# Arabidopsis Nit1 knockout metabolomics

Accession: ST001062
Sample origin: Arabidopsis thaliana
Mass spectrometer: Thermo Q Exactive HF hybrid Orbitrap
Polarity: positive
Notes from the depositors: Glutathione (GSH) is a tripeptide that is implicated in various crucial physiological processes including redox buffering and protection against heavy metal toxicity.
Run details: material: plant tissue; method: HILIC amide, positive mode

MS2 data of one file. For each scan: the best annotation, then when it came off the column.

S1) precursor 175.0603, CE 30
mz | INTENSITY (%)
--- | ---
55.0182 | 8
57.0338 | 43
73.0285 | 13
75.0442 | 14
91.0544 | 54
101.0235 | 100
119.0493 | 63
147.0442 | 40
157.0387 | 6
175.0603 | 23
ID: Ion formula C7H11O5+; adduct and structure open. (p = 0.94). Retention 3.2 min.
Assigned peaks: m/z 55.0182 C3H3O+ | m/z 57.0338 C3H5O+ | m/z 73.0285 C3H5O2+ | m/z 75.0442 C3H7O2+ | m/z 101.0235 C4H5O3+ | m/z 175.0603 C7H11O5+ (precursor)
Possible structures (probability): 4-(3,3-dihydroxypropoxy)-4-oxobutanoic acid, O=C(O)CCC(=O)OCCC(O)O as [M+H-H2O]+ (0.30) | 4-(2,3-dihydroxypropoxy)-4-oxobutanoic acid, O=C(O)CCC(=O)OCC(O)CO as [M+H-H2O]+ (0.12) | 2-(hydroxymethyl)-1,4-dioxocane-5,8-dione, O=C1CCC(=O)OC(CO)CO1 as [M+H]+ (0.07) | not listed (0.51)

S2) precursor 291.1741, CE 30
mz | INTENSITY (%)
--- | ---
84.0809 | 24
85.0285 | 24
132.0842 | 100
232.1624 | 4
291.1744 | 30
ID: Ion C13H27N2O3S+, likely [M+H]+ of C13H26N2O3S; structure open. (p = 0.97). Retention 4.3 min.
Assigned peaks: m/z 84.0809 C5H10N+ | m/z 85.0285 C4H5O2+ | m/z 132.0842 C6H14NS+ | m/z 291.1744 C13H27N2O3S+ (precursor)

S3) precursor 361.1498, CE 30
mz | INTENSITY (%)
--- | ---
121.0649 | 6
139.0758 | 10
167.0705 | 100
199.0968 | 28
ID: Ion C16H25O9+, likely [M+H]+ of C16H24O9; structure open. (p = 0.97). Retention 3.8 min.
Assigned peaks: m/z 121.0649 C8H9O+ | m/z 139.0758 C8H11O2+ | m/z 167.0705 C9H11O3+ | m/z 199.0968 C10H15O4+
Possible structures for C16H24O9 [M+H]+ (probability): COC(=O)C1=COC(OC2OC(CO)C(O)C(O)C2O)C2CCCC12 (in silico) (0.13) | not listed (0.87)

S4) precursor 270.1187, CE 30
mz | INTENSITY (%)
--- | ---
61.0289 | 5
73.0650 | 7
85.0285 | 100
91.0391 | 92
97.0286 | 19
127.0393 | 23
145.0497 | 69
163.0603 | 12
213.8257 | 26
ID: Ion C9H20NO8+, likely [M+NH4]+ of C9H16O8; structure open. (p = 0.98). Retention 4.2 min.
Assigned peaks: m/z 61.0289 C2H5O2+ | m/z 73.0650 C4H9O+ | m/z 85.0285 C4H5O2+ | m/z 91.0391 C3H7O3+ | m/z 97.0286 C5H5O2+ | m/z 127.0393 C6H7O3+ | m/z 145.0497 C6H9O4+ | m/z 163.0603 C6H11O5+

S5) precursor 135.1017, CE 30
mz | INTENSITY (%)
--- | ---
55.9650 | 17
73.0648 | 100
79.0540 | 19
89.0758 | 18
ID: Ion formula C6H15O3+; adduct and structure open. May be an in-source fragment. (p = 1.00). Retention 4.1 min.
Assigned peaks: m/z 73.0648 C4H9O+

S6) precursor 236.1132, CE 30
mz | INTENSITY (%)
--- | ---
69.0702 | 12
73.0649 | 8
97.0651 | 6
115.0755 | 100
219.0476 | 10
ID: Ion C9H18NO6+, likely [M+NH4]+ of C9H14O6; structure open. (p = 0.76). Retention 4.2 min.
Assigned peaks: m/z 69.0702 C5H9+ | m/z 73.0649 C4H9O+ | m/z 97.0651 C6H9O+ | m/z 115.0755 C6H11O2+

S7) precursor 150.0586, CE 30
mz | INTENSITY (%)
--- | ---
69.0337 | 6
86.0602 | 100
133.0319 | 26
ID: Ion C5H12NO2S+, likely [M+H]+ of C5H11NO2S; structure open. (p = 0.96). Retention 3.4 min.
Assigned peaks: m/z 69.0337 C4H5O+ | m/z 86.0602 C4H8NO+ | m/z 133.0319 C5H9O2S+
Possible structures for C5H11NO2S [M+H]+ (probability): 4-methylsulfinylbutanamide, CS(=O)CCCC(N)=O (0.11) | not listed (0.89)

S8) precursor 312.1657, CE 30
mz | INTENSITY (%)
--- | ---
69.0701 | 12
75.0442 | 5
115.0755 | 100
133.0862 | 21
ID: Ion formula C12H26NO8+; adduct and structure open. (p = 1.00). Retention 4.0 min.
Assigned peaks: m/z 69.0701 C5H9+ | m/z 75.0442 C3H7O2+ | m/z 115.0755 C6H11O2+ | m/z 133.0862 C6H13O3+

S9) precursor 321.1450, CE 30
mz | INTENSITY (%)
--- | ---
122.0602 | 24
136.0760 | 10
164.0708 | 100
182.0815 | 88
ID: Ion formula C16H21N2O5+; adduct and structure open. (p = 0.98). Retention 4.4 min.
Assigned peaks: m/z 122.0602 C7H8NO+ | m/z 136.0760 C8H10NO+ | m/z 164.0708 C9H10NO2+ | m/z 182.0815 C9H12NO3+

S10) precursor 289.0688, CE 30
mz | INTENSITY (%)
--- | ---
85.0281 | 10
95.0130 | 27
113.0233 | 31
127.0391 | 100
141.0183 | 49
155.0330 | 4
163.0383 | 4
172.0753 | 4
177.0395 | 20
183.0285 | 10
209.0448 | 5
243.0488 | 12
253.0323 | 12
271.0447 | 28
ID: Ion C10H18KO7+, likely [M+K]+ of C10H18O7; structure open. Another ion of the same compound would help confirm this. (p = 0.92). Retention 4.4 min.
Assigned peaks: m/z 85.0281 C4H5O2+ | m/z 95.0130 C5H3O2+ | m/z 113.0233 C5H5O3+ | m/z 127.0391 C6H7O3+ | m/z 141.0183 C6H5O4+ | m/z 163.0383 C9H7O3+ | m/z 177.0395 C6H9O6+

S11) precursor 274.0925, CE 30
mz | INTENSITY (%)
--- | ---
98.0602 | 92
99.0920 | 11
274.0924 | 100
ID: Formula C11H15NO7 ([M+H]+), rings plus double bonds: 5. No structure assigned. Retention 3.7 min.
Assigned peaks: m/z 98.0602 C5H8NO+ | m/z 274.0924 C11H16NO7+ (precursor)

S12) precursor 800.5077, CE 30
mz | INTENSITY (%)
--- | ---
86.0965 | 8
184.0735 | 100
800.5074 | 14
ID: Ion formula C42H75NO11P+; adduct and structure open. (p = 0.94). Retention 4.3 min.
Assigned peaks: m/z 86.0965 C5H12N+ | m/z 184.0735 C5H15NO4P+ | m/z 800.5074 C42H75NO11P+ (precursor)

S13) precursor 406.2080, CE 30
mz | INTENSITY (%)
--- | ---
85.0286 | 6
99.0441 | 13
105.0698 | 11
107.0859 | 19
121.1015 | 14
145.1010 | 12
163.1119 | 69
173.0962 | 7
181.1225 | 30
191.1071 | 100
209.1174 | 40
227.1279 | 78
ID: Ion C18H32NO9+, likely [M+NH4]+ of C18H28O9; structure open. (p = 0.99). Retention 4.1 min.
Assigned peaks: m/z 85.0286 C4H5O2+ | m/z 99.0441 C5H7O2+ | m/z 105.0698 C8H9+ | m/z 107.0859 C8H11+ | m/z 121.1015 C9H13+ | m/z 145.1010 C11H13+ | m/z 163.1119 C11H15O+ | m/z 173.0962 C12H13O+ | m/z 181.1225 C11H17O2+ | m/z 191.1071 C12H15O2+ | m/z 209.1174 C12H17O3+ | m/z 227.1279 C12H19O4+
Possible structures for C18H28O9 [M+NH4]+ (probability): 12:4+3O fatty acyl hexoside, O=C(O)CC1CCC(=O)C1CC=CCCOC1OC(CO)C(O)C(O)C1O (0.06) | CC=CC(CC1C(=O)CCC1CC(=O)O)OC1OC(CO)C(O)C(O)C1O (0.05) | not listed (0.89)

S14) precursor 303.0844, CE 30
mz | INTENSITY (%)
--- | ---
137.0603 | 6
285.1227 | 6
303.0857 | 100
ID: Ion C11H20KO7+, likely [M+K]+ of C11H20O7; structure open. Another ion of the same compound would help confirm this. (p = 0.92). Retention 3.9 min.
Assigned peaks: m/z 137.0603 C8H9O2+ | m/z 303.0857 C11H20KO7+ (precursor)

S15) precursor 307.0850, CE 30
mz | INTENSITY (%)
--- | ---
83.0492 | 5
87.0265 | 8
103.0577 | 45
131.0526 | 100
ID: Ion formula probably C12H19O7S+. (p = 0.65). Retention 3.5 min.
Assigned peaks: m/z 83.0492 C5H7O+ | m/z 87.0265 C4H7S+ | m/z 103.0577 C5H11S+ | m/z 131.0526 C6H11OS+

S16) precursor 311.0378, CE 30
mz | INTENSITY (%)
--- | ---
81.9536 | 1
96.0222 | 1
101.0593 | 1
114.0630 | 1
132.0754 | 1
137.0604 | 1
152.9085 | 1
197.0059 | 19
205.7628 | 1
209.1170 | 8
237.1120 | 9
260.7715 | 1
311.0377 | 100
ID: Ion formula C11H12NaO9+; adduct and structure open. Another ion of the same compound would help confirm this. (p = 0.94). Retention 4.2 min.
Assigned peaks: m/z 101.0593 C5H9O2+ | m/z 137.0604 C8H9O2+ | m/z 197.0059 C6H6NaO6+ | m/z 311.0377 C11H12NaO9+ (precursor)

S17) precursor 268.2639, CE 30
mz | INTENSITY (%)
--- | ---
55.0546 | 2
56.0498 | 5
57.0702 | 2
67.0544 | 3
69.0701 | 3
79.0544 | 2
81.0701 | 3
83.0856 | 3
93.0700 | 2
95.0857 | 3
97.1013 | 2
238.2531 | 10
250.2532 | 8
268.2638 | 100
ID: Ion formula C17H34NO+; adduct and structure open. (p = 1.00). Retention 3.2 min.
Assigned peaks: m/z 55.0546 C4H7+ | m/z 56.0498 C3H6N+ | m/z 57.0702 C4H9+ | m/z 67.0544 C5H7+ | m/z 69.0701 C5H9+ | m/z 79.0544 C6H7+ | m/z 81.0701 C6H9+ | m/z 83.0856 C6H11+ | m/z 93.0700 C7H9+ | m/z 95.0857 C7H11+ | m/z 97.1013 C7H13+ | m/z 238.2531 C16H32N+ | m/z 250.2532 C17H32N+ | m/z 268.2638 C17H34NO+ (precursor)

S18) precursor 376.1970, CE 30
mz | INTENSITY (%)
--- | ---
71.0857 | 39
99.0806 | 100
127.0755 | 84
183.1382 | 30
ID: Ion C17H30NO8+, likely [M+NH4]+ of C17H26O8; structure open. (p = 0.74). Retention 2.9 min.
Assigned peaks: m/z 71.0857 C5H11+ | m/z 99.0806 C6H11O+ | m/z 127.0755 C7H11O2+ | m/z 183.1382 C11H19O2+

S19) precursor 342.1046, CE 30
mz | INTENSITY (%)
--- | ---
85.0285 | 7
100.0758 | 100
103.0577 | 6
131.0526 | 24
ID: Ion C12H24NO6S2+, likely [M+H]+ of C12H23NO6S2; structure open. Likely class: Organooxygen compounds. (p = 0.98). Retention 3.1 min.
Assigned peaks: m/z 85.0285 C4H5O2+ | m/z 100.0758 C5H10NO+ | m/z 103.0577 C5H11S+ | m/z 131.0526 C6H11OS+
Possible structures for C12H23NO6S2 [M+H]+ (probability): 4-(methylthio)butyldesulfoglucosinolate, CSCCCCC(=NO)SC1OC(CO)C(O)C(O)C1O (0.26) | not listed (0.74)

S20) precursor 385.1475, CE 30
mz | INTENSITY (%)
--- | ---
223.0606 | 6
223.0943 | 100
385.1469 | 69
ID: Ion C16H26NaO9+, likely [M+Na]+ of C16H26O9; structure open. (p = 0.99). Retention 4.2 min.
Assigned peaks: m/z 223.0943 C10H16NaO4+ | m/z 385.1469 C16H26NaO9+ (precursor)

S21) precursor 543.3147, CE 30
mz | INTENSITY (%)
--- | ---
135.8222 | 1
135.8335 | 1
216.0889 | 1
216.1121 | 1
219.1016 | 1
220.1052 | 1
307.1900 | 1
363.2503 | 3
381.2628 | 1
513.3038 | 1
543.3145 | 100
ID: Ion C26H48NaO10+, likely [M+Na]+ of C26H48O10; structure open. (p = 0.92). Retention 4.5 min.
Assigned peaks: m/z 219.1016 C13H15O3+ | m/z 363.2503 C20H36NaO4+ | m/z 513.3038 C25H46NaO9+ | m/z 543.3145 C26H48NaO10+ (precursor)

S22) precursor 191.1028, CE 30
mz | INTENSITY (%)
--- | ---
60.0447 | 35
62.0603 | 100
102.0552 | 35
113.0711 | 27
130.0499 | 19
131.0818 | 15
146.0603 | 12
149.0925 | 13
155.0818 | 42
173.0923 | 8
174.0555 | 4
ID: Ion C7H15N2O4+, likely [M+H]+ of C7H14N2O4; structure open. (p = 0.99). Retention 4.3 min.
Assigned peaks: m/z 60.0447 C2H6NO+ | m/z 62.0603 C2H8NO+ | m/z 102.0552 C4H8NO2+ | m/z 113.0711 C5H9N2O+ | m/z 130.0499 C5H8NO3+ | m/z 131.0818 C5H11N2O2+ | m/z 149.0925 C5H13N2O3+ | m/z 155.0818 C7H11N2O2+ | m/z 173.0923 C7H13N2O3+
Possible structures for C7H14N2O4 [M+H]+ (probability): CC(=O)NC(CO)C(=O)NCCO (in silico) (0.14) | CC(=O)NC(CO)C(=O)OCCN (in silico) (0.04) | not listed (0.82)

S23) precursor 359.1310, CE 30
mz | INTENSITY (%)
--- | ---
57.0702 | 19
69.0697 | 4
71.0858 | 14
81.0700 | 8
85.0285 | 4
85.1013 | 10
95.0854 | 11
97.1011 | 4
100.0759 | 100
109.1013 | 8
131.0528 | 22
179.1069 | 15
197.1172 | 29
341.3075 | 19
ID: Ion formula C12H27N2O6S2+; adduct and structure open. Another ion of the same compound would help confirm this. (p = 0.96). Retention 3.1 min.
Assigned peaks: m/z 57.0702 C4H9+ | m/z 69.0697 C5H9+ | m/z 71.0858 C5H11+ | m/z 81.0700 C6H9+ | m/z 85.0285 C4H5O2+ | m/z 85.1013 C6H13+ | m/z 95.0854 C7H11+ | m/z 97.1011 C7H13+ | m/z 100.0759 C5H10NO+ | m/z 109.1013 C8H13+ | m/z 131.0528 C6H11OS+ | m/z 179.1069 C11H15O2+ | m/z 197.1172 C11H17O3+

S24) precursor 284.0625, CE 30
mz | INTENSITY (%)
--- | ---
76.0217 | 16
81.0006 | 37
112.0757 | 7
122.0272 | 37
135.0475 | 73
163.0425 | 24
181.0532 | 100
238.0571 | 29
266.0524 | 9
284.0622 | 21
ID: Ion C9H18NO5S2+, likely [M+H]+ of C9H17NO5S2; structure open. Likely class: Carboxylic acids and derivatives. (p = 0.98). Retention 4.3 min.
Assigned peaks: m/z 76.0217 C2H6NS+ | m/z 81.0006 CH5O2S+ | m/z 112.0757 C6H10NO+ | m/z 122.0272 C3H8NO2S+ | m/z 135.0475 C5H11O2S+ | m/z 163.0425 C6H11O3S+ | m/z 181.0532 C6H13O4S+ | m/z 238.0571 C8H16NO3S2+ | m/z 266.0524 C9H16NO4S2+ | m/z 284.0622 C9H18NO5S2+ (precursor)
Possible structures for C9H17NO5S2 [M+H]+ (probability): CS(=O)(=O)CCCCC(=O)NC(CS)C(=O)O (in silico) (0.15) | not listed (0.85)

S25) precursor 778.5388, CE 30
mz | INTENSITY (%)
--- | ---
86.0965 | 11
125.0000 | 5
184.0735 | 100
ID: Level 3: PC 36:6 | C44H76NO8P | [M+H]+. Sum composition; the individual chains are not resolved. Retention 3.6 min.
Assigned peaks: m/z 86.0965 C5H12N+ | m/z 125.0000 C2H6O4P+ | m/z 184.0735 C5H15NO4P+

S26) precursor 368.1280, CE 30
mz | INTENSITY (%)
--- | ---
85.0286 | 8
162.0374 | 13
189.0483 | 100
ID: Ion C16H22N3O5S+, likely [M+NH4]+ of C16H18N2O5S; structure open. (p = 0.98). Retention 2.9 min.
Assigned peaks: m/z 85.0286 C4H5O2+ | m/z 162.0374 C9H8NS+ | m/z 189.0483 C10H9N2S+

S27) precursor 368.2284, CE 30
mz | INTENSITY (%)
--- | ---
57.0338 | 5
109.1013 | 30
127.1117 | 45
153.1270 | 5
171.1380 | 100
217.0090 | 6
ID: Ion C16H34NO8+, likely [M+NH4]+ of C16H30O8; structure open. (p = 0.96). Retention 3.9 min.
Assigned peaks: m/z 57.0338 C3H5O+ | m/z 109.1013 C8H13+ | m/z 127.1117 C8H15O+ | m/z 153.1270 C10H17O+ | m/z 171.1380 C10H19O2+

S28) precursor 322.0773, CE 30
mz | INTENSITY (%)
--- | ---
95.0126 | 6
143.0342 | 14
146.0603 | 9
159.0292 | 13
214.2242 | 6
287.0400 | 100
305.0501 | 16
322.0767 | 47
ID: Ion formula C11H16NO10+; adduct and structure open. (p = 0.90). Retention 2.9 min.
Assigned peaks: m/z 95.0126 C5H3O2+ | m/z 143.0342 C6H7O4+ | m/z 159.0292 C6H7O5+ | m/z 287.0400 C11H11O9+ | m/z 305.0501 C11H13O10+ | m/z 322.0767 C11H16NO10+ (precursor)

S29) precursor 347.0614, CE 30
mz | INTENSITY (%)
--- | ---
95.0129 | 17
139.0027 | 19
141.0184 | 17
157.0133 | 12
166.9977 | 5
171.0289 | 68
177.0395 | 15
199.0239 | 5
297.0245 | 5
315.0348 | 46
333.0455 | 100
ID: Ion formula C13H15O11+; adduct and structure open. (p = 0.93). Retention 3.3 min.
Assigned peaks: m/z 95.0129 C5H3O2+ | m/z 141.0184 C6H5O4+ | m/z 157.0133 C6H5O5+ | m/z 171.0289 C7H7O5+ | m/z 177.0395 C6H9O6+ | m/z 199.0239 C8H7O6+ | m/z 297.0245 C12H9O9+ | m/z 315.0348 C12H11O10+ | m/z 333.0455 C12H13O11+
